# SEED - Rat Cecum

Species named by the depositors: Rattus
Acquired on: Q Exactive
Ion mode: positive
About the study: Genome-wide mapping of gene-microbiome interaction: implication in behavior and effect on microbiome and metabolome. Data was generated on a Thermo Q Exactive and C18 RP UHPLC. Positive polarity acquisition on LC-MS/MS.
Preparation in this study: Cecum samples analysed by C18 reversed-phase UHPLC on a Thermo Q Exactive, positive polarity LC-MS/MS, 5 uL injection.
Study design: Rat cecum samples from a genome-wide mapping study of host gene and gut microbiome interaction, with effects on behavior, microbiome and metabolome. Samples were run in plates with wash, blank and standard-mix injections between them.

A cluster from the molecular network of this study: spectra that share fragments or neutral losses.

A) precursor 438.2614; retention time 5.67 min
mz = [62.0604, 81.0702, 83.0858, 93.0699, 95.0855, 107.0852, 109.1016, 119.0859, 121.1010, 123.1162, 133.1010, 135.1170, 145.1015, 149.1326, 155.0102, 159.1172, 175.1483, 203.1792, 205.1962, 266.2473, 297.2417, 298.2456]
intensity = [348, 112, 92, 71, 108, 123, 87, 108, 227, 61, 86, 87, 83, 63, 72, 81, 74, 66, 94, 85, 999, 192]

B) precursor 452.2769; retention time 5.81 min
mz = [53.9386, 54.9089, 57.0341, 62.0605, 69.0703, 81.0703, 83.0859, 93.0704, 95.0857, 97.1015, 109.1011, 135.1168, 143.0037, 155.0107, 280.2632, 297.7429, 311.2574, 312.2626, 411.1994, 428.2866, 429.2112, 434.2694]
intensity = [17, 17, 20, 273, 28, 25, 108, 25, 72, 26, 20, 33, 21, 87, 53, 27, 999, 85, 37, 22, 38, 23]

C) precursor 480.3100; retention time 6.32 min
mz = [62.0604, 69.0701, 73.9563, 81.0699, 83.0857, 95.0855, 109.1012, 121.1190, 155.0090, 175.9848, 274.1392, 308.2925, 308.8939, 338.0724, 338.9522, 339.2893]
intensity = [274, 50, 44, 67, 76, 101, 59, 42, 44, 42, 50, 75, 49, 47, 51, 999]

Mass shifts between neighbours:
C = B +C2H4 (28.0331)
B = A +CH2 (14.0155)

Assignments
C: Fragments are those of a lysophosphatidylethanolamine. Mass fits LPE 18:1, C23H46NO7P, as [M+H]+.
B: [M+H]+ of LPE 16:1, C21H42NO7P (rule-based lipid annotation). The chain is known only by its carbons and double bonds.
A: LPE 15:1, C20H40NO7P, [M+H]+; lysophosphatidylethanolamine by its class-specific fragments.
